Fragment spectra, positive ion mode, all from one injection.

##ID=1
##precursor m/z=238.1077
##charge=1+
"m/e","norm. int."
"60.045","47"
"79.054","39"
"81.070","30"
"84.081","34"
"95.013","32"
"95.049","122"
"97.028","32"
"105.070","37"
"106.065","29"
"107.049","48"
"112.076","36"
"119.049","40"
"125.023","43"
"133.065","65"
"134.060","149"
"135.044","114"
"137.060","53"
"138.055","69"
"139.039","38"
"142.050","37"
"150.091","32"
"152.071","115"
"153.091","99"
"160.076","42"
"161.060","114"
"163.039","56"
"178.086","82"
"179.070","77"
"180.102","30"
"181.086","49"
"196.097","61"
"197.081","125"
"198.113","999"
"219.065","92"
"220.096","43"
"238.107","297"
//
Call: The ion is C12H16NO4+. Eluted at 2.1 min.
Peak formulas, by exact mass: m/z 60.045 C2H6NO+ (C10H10O3 lost) | m/z 95.049 C6H7O+ (C6H9NO3 lost) | m/z 107.049 C7H7O+ (C5H9NO3 lost) | m/z 119.049 C8H7O+ (C4H9NO3 lost) | m/z 125.023 C6H5O3+ (C6H11NO lost) | m/z 133.065 C9H9O+ (C3H7NO3 lost) | m/z 134.060 C8H8NO+ (C4H8O3 lost) | m/z 135.044 C8H7O2+ (C4H9NO2 lost) | m/z 137.060 C8H9O2+ (C4H7NO2 lost) | m/z 138.055 C7H8NO2+ (C5H8O2 lost) | m/z 152.071 C8H10NO2+ (C4H6O2 lost) | m/z 153.091 C9H13O2+ (C3H3NO2 lost) | m/z 160.076 C10H10NO+ (C2H6O3 lost) | m/z 161.060 C10H9O2+ (C2H7NO2 lost) | m/z 163.039 C9H7O3+ (C3H9NO lost) | m/z 178.086 C10H12NO2+ (C2H4O2 lost) | m/z 179.070 C10H11O3+ (C2H5NO lost) | m/z 181.086 C10H13O3+ (C2H3NO lost) | m/z 196.097 C10H14NO3+ (C2H2O lost) | m/z 197.081 C10H13O4+ (C2H3N lost) | m/z 238.107 precursor

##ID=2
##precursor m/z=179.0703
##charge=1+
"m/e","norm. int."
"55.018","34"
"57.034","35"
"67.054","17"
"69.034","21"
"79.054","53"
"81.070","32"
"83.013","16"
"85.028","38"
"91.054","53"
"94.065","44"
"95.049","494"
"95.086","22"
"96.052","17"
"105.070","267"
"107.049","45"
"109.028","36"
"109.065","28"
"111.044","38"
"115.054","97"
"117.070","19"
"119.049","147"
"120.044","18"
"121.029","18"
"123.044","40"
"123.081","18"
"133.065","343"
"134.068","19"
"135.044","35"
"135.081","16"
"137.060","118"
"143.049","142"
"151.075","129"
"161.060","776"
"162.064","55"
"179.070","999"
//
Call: The ion is C10H11O3+. Eluted at 2.1 min.
Peak formulas, by exact mass: m/z 55.018 C3H3O+ (C7H8O2 lost) | m/z 57.034 C3H5O+ (C7H6O2 lost) | m/z 79.054 C6H7+ (C4H4O3 lost) | m/z 81.070 C6H9+ (C4H2O3 lost) | m/z 85.028 C4H5O2+ (C6H6O lost) | m/z 91.054 C7H7+ (C3H4O3 lost) | m/z 95.049 C6H7O+ (C4H4O2 lost) | m/z 105.070 C8H9+ (C2H2O3 lost) | m/z 107.049 C7H7O+ (C3H4O2 lost) | m/z 109.028 C6H5O2+ (C4H6O lost) | m/z 111.044 C6H7O2+ (C4H4O lost) | m/z 115.054 C9H7+ (CH2O2 + H2O lost) | m/z 119.049 C8H7O+ (C2H4O2 lost) | m/z 123.044 C7H7O2+ (C3H4O lost) | m/z 133.065 C9H9O+ (CH2O2 lost) | m/z 135.044 C8H7O2+ (C2H4O lost) | m/z 137.060 C8H9O2+ (C2H2O lost) | m/z 143.049 C10H7O+ (2 H2O lost) | m/z 151.075 C9H11O2+ (CO lost) | m/z 161.060 C10H9O2+ (H2O lost) | m/z 179.070 precursor

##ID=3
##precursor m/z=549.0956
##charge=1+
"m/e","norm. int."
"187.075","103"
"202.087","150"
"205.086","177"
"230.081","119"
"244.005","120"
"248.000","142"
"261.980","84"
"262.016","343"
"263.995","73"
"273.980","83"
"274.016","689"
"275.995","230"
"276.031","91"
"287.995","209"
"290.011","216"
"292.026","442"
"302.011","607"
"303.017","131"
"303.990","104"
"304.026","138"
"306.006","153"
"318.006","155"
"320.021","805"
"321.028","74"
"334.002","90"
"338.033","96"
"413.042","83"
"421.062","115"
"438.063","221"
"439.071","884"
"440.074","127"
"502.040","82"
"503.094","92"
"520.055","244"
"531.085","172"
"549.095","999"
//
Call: Not annotated. Eluted at 2.1 min.

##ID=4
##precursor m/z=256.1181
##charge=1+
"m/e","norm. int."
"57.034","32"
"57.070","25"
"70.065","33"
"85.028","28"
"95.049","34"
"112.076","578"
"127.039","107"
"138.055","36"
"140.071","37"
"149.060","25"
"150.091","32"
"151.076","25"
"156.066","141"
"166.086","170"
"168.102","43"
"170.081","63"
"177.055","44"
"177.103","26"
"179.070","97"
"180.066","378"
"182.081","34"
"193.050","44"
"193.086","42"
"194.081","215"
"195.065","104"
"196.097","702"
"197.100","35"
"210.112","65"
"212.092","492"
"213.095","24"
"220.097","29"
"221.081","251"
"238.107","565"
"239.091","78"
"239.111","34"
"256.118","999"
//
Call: The ion is C12H18NO5+. Eluted at 2.1 min.
Peak formulas, by exact mass: m/z 57.034 C3H5O+ (C9H13NO4 lost) | m/z 70.065 C4H8N+ (C8H10O5 lost) | m/z 85.028 C4H5O2+ (C8H13NO3 lost) | m/z 95.049 C6H7O+ (C6H11NO4 lost) | m/z 112.076 C6H10NO+ (C6H8O4 lost) | m/z 127.039 C6H7O3+ (C6H11NO2 lost) | m/z 138.055 C7H8NO2+ (C5H10O3 lost) | m/z 140.071 C7H10NO2+ (C5H8O3 lost) | m/z 150.091 C9H12NO+ (C3H6O4 lost) | m/z 156.066 C7H10NO3+ (C5H8O2 lost) | m/z 166.086 C9H12NO2+ (C3H6O3 lost) | m/z 168.102 C9H14NO2+ (C3H4O3 lost) | m/z 170.081 C8H12NO3+ (C4H6O2 lost) | m/z 177.055 C10H9O3+ (C2H9NO2 lost) | m/z 179.070 C10H11O3+ (C2H7NO2 lost) | m/z 180.066 C9H10NO3+ (C3H8O2 lost) | m/z 182.081 C9H12NO3+ (C3H6O2 lost) | m/z 193.050 C10H9O4+ (C2H9NO lost) | m/z 193.086 C11H13O3+ (CH5NO2 lost) | m/z 194.081 C10H12NO3+ (C2H6O2 lost) | m/z 195.065 C10H11O4+ (C2H7NO lost) | m/z 196.097 C10H14NO3+ (C2H4O2 lost) | m/z 210.112 C11H16NO3+ (CH2O2 lost) | m/z 212.092 C10H14NO4+ (C2H4O lost) | m/z 220.097 C12H14NO3+ (2 H2O lost) | m/z 221.081 C12H13O4+ (H2O + NH3 lost) | m/z 238.107 C12H16NO4+ (H2O lost) | m/z 239.091 C12H15O5+ (NH3 lost) | m/z 256.118 precursor

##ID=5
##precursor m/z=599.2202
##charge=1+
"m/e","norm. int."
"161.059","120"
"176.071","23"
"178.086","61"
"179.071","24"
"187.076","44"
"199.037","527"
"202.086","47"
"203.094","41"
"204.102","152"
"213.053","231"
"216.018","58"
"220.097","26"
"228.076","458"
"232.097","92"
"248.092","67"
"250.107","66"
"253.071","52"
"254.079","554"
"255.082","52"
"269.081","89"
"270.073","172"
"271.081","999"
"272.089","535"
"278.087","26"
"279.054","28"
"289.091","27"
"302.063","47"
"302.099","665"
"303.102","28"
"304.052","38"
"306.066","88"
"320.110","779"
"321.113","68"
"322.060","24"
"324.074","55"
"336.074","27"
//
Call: Unknown. Eluted at 2.1 min.

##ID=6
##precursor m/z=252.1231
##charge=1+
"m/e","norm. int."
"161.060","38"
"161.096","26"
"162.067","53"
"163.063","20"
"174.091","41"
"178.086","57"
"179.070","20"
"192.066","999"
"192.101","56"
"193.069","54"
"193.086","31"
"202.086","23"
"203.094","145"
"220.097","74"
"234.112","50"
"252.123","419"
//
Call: The ion is C13H18NO4+. Eluted at 2.1 min.
Peak formulas, by exact mass: m/z 174.091 C11H12NO+ (C2H6O3 lost) | m/z 178.086 C10H12NO2+ (C3H6O2 lost) | m/z 192.066 C10H10NO3+ (C3H8O lost) | m/z 192.101 C11H14NO2+ (C2H4O2 lost) | m/z 203.094 C12H13NO2+• | m/z 220.097 C12H14NO3+ (CH4O lost) | m/z 234.112 C13H16NO3+ (H2O lost) | m/z 252.123 precursor

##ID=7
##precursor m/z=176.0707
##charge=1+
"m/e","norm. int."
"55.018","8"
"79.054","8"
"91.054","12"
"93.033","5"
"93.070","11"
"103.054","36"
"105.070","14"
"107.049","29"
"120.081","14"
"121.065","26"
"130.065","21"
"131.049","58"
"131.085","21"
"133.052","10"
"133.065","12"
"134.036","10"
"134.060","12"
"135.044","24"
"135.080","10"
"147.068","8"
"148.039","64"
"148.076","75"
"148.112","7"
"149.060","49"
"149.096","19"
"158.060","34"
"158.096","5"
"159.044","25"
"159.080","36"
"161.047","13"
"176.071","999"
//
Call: The ion is C10H10NO2+. Eluted at 2.1 min.
Peak formulas, by exact mass: m/z 55.018 C3H3O+ (C7H7NO lost) | m/z 79.054 C6H7+ (C4H3NO2 lost) | m/z 91.054 C7H7+ (C3H3NO2 lost) | m/z 93.033 C6H5O+ (C4H5NO lost) | m/z 93.070 C7H9+ (C3HNO2 lost) | m/z 103.054 C8H7+ (C2H3NO2 lost) | m/z 105.070 C8H9+ (C2HNO2 lost) | m/z 107.049 C7H7O+ (C3H3NO lost) | m/z 120.081 C8H10N+ (C2O2 lost) | m/z 121.065 C8H9O+ (C2HNO lost) | m/z 130.065 C9H8N+ (CH2O2 lost) | m/z 131.049 C9H7O+ (CH3NO lost) | m/z 133.065 C9H9O+ (HNCO lost) | m/z 134.036 C8H6O2+• | m/z 134.060 C8H8NO+ (C2H2O lost) | m/z 135.044 C8H7O2+ (C2H3N lost) | m/z 147.068 C9H9NO+• | m/z 148.039 C8H6NO2+ (C2H4 lost) | m/z 148.076 C9H10NO+ (CO lost) | m/z 149.060 C9H9O2+ (HCN lost) | m/z 158.060 C10H8NO+ (H2O lost) | m/z 159.044 C10H7O2+ (NH3 lost) | m/z 161.047 C9H7NO2+• | m/z 176.071 precursor

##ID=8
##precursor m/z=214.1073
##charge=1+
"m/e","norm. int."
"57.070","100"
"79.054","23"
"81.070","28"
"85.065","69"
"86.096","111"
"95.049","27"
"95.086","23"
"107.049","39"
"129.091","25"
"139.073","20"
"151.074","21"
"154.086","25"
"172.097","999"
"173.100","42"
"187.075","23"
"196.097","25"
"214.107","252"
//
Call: The ion is C10H16NO4+. Eluted at 2.1 min.
Peak formulas, by exact mass: m/z 57.070 C4H9+ (C6H7NO4 lost) | m/z 85.065 C5H9O+ (C5H7NO3 lost) | m/z 86.096 C5H12N+ (C5H4O4 lost) | m/z 172.097 C8H14NO3+ (C2H2O lost) | m/z 214.107 precursor

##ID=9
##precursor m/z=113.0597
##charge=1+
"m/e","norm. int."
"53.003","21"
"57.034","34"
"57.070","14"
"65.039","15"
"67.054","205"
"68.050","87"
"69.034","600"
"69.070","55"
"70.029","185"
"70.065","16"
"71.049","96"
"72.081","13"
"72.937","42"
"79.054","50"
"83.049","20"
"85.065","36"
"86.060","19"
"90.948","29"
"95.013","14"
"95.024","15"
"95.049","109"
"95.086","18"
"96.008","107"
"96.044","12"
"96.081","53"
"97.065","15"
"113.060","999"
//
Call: The ion is C6H9O2+. Eluted at 2.1 min.
Structure candidates for C6H10O3 [M+H-H2O]+, most likely first: (Hydroxyethyl)methacrylate, C=C(C)C(=O)OCCO, p=14% | something else, p=86%
Peak formulas, by exact mass: m/z 57.034 C3H5O+ (C3H4O lost) | m/z 67.054 C5H7+ (CH2O2 lost) | m/z 69.034 C4H5O+ (C2H4O lost) | m/z 69.070 C5H9+ (CO2 lost) | m/z 71.049 C4H7O+ (C2H2O lost) | m/z 85.065 C5H9O+ (CO lost) | m/z 95.049 C6H7O+ (H2O lost) | m/z 113.060 precursor

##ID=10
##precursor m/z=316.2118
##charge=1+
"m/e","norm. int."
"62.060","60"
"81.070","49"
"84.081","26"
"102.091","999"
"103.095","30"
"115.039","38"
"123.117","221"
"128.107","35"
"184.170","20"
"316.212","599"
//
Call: Likely formula C16H29NO5 ([M+H]+, ion C16H30NO5+). Likely class: Fatty Acyls. Eluted at 2.1 min.
Structure candidates for C16H29NO5 [M+H]+, most likely first: COC(=O)CCC(=O)OCCN1C(C)(C)CC(O)CC1(C)C, p=11% | CC1(C)CC(OC(=O)CCCC(=O)O)CC(C)(C)N1CCO (in silico), p=3% | COC(=O)CCC(=O)OC1CC(C)(C)N(CCO)C(C)(C)C1 (in silico), p=3% | something else, p=83%
Peak formulas, by exact mass: m/z 62.060 C2H8NO+ | m/z 81.070 C6H9+ | m/z 102.091 C5H12NO+ | m/z 123.117 C9H15+ (C7H15NO5 lost) | m/z 316.212 precursor

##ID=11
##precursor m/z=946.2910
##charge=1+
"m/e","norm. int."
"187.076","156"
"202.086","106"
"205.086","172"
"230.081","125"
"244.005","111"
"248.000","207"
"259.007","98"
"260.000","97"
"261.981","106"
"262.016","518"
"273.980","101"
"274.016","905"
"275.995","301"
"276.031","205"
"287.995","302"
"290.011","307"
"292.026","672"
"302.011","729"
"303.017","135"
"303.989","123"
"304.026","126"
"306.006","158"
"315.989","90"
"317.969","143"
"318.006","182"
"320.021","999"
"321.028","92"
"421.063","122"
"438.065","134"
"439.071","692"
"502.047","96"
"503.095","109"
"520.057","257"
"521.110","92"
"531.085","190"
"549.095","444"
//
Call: Unknown. Eluted at 2.1 min.

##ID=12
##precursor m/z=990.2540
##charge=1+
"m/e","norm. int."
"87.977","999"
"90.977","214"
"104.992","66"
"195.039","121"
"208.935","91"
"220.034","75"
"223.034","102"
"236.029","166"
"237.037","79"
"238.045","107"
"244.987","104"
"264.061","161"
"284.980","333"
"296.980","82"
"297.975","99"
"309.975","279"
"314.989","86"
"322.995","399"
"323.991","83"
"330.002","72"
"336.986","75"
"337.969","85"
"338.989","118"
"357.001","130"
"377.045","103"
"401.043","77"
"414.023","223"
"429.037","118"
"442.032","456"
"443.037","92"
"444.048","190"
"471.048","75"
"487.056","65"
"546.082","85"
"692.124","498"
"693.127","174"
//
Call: Unassigned. Eluted at 2.1 min.

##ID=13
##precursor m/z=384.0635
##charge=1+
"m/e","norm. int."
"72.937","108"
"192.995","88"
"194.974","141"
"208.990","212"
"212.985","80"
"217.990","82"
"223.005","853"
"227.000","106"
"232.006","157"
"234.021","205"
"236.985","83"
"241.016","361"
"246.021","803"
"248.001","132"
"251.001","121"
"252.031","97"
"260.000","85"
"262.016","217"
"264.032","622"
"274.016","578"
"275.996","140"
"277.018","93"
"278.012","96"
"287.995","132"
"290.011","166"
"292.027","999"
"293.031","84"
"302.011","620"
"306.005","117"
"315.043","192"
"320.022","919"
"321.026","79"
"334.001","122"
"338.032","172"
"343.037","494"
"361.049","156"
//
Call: No confident match or formula. Eluted at 2.1 min.

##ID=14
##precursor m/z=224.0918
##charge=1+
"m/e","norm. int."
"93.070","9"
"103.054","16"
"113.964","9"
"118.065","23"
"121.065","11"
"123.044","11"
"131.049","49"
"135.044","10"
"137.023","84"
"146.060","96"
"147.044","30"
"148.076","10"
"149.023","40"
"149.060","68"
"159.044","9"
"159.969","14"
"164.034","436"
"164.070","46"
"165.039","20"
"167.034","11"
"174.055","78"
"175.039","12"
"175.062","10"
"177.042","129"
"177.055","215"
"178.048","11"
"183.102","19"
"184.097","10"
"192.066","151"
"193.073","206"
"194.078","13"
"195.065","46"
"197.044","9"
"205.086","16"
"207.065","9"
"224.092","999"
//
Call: The ion is C11H14NO4+. Eluted at 2.2 min.
Peak formulas, by exact mass: m/z 118.065 C8H8N+ (C3H6O4 lost) | m/z 131.049 C9H7O+ (C2H7NO3 lost) | m/z 137.023 C7H5O3+ (C4H9NO lost) | m/z 146.060 C9H8NO+ (C2H6O3 lost) | m/z 147.044 C9H7O2+ (C2H7NO2 lost) | m/z 149.023 C8H5O3+ (C3H9NO lost) | m/z 149.060 C9H9O2+ (C2H5NO2 lost) | m/z 164.034 C8H6NO3+ (C3H8O lost) | m/z 164.070 C9H10NO2+ (C2H4O2 lost) | m/z 174.055 C10H8NO2+ (CH6O2 lost) | m/z 177.042 C9H7NO3+• | m/z 177.055 C10H9O3+ (CH5NO lost) | m/z 192.066 C10H10NO3+ (CH4O lost) | m/z 193.073 C10H11NO3+• | m/z 195.065 C10H11O4+ (CH3N lost) | m/z 224.092 precursor

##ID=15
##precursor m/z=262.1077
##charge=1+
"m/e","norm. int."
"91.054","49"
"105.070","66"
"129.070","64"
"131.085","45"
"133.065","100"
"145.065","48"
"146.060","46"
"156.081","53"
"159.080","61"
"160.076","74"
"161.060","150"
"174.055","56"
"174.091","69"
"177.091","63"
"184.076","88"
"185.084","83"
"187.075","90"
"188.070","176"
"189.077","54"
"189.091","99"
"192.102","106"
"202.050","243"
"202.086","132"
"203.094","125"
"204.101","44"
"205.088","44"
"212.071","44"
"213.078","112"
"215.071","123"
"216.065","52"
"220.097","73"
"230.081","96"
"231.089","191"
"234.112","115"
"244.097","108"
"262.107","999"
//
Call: C14H16NO4+ fits the precursor and fragments; [M+H]+ of C14H15NO4. Structure not assigned. Eluted at 2.2 min.
Peak formulas, by exact mass: m/z 91.054 C7H7+ (C7H9NO4 lost) | m/z 105.070 C8H9+ (C6H7NO4 lost) | m/z 129.070 C10H9+ (C4H7NO4 lost) | m/z 131.085 C10H11+ (C4H5NO4 lost) | m/z 133.065 C9H9O+ (C5H7NO3 lost) | m/z 145.065 C10H9O+ (C4H7NO3 lost) | m/z 146.060 C9H8NO+ (C5H8O3 lost) | m/z 156.081 C11H10N+ (C3H6O4 lost) | m/z 159.080 C11H11O+ (C3H5NO3 lost) | m/z 160.076 C10H10NO+ (C4H6O3 lost) | m/z 161.060 C10H9O2+ (C4H7NO2 lost) | m/z 174.055 C10H8NO2+ (C4H8O2 lost) | m/z 174.091 C11H12NO+ (C3H4O3 lost) | m/z 177.091 C11H13O2+ (C3H3NO2 lost) | m/z 184.076 C12H10NO+ (C2H6O3 lost) | m/z 185.084 C12H11NO+• | m/z 187.075 C12H11O2+ (C2H5NO2 lost) | m/z 188.070 C11H10NO2+ (C3H6O2 lost) | m/z 189.091 C12H13O2+ (C2H3NO2 lost) | m/z 192.102 C11H14NO2+ (C3H2O2 lost) | m/z 202.050 C11H8NO3+ (C3H8O lost) | m/z 202.086 C12H12NO2+ (C2H4O2 lost) | m/z 203.094 C12H13NO2+• | m/z 204.101 C12H14NO2+ (C2H2O2 lost) | m/z 212.071 C13H10NO2+ (CH6O2 lost) | m/z 213.078 C13H11NO2+• | m/z 215.071 C13H11O3+ (CH5NO lost) | m/z 216.065 C12H10NO3+ (C2H6O lost) | m/z 220.097 C12H14NO3+ (C2H2O lost) | m/z 230.081 C13H12NO3+ (CH4O lost) | m/z 231.089 C13H13NO3+• | m/z 234.112 C13H16NO3+ (CO lost) | m/z 244.097 C14H14NO3+ (H2O lost) | m/z 262.107 precursor

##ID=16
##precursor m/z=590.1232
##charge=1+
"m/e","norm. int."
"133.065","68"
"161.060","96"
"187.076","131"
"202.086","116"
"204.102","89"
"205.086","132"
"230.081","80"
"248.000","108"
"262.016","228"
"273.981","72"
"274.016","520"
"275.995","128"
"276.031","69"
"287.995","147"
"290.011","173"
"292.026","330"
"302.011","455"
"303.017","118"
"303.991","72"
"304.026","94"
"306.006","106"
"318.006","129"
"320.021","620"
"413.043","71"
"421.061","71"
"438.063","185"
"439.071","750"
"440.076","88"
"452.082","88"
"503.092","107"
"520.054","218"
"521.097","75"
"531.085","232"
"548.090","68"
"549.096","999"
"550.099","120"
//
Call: Unassigned. Eluted at 2.2 min.

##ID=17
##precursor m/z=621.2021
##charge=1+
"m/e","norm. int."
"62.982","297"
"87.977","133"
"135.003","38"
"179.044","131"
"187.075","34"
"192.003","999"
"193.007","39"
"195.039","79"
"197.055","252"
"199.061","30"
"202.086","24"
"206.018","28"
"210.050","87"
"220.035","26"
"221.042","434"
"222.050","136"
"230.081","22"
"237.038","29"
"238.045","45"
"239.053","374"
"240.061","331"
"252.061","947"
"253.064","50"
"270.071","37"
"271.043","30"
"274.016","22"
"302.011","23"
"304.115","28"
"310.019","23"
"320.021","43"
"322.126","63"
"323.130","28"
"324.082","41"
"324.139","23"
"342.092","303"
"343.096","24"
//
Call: No confident match or formula. Eluted at 2.2 min.

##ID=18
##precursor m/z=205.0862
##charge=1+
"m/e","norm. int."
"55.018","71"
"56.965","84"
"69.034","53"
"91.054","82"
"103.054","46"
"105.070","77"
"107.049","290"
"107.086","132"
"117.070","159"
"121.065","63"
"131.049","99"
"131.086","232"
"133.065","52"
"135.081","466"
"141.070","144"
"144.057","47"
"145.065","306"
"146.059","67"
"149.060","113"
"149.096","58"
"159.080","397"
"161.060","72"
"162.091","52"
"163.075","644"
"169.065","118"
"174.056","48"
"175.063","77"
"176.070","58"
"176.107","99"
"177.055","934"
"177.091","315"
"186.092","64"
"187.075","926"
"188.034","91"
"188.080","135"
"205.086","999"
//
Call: The ion is C12H13O3+. Eluted at 2.2 min.
Peak formulas, by exact mass: m/z 55.018 C3H3O+ (C9H10O2 lost) | m/z 69.034 C4H5O+ (C8H8O2 lost) | m/z 91.054 C7H7+ (C5H6O3 lost) | m/z 103.054 C8H7+ (C4H6O3 lost) | m/z 105.070 C8H9+ (C4H4O3 lost) | m/z 107.049 C7H7O+ (C5H6O2 lost) | m/z 107.086 C8H11+ (C4H2O3 lost) | m/z 117.070 C9H9+ (C3H4O3 lost) | m/z 121.065 C8H9O+ (C4H4O2 lost) | m/z 131.049 C9H7O+ (C3H6O2 lost) | m/z 131.086 C10H11+ (C2H2O3 lost) | m/z 133.065 C9H9O+ (C3H4O2 lost) | m/z 135.081 C9H11O+ (C3H2O2 lost) | m/z 141.070 C11H9+ (CH2O2 + H2O lost) | m/z 145.065 C10H9O+ (C2H4O2 lost) | m/z 149.060 C9H9O2+ (C3H4O lost) | m/z 149.096 C10H13O+ (C2O2 lost) | m/z 159.080 C11H11O+ (CH2O2 lost) | m/z 161.060 C10H9O2+ (C2H4O lost) | m/z 163.075 C10H11O2+ (C2H2O lost) | m/z 169.065 C12H9O+ (2 H2O lost) | m/z 177.055 C10H9O3+ (C2H4 lost) | m/z 177.091 C11H13O2+ (CO lost) | m/z 187.075 C12H11O2+ (H2O lost) | m/z 205.086 precursor

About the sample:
Organism or sample type: Alternaria
Mass spectrometer: Q Exactive
Preparation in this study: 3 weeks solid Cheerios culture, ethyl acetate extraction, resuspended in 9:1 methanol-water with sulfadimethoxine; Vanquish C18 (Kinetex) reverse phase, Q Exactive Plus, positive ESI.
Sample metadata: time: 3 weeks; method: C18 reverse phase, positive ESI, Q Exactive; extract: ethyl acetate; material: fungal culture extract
Dataset: Chemical and Genetic Fungal Diversity
Keywords: LCMS, ALTERNARIA
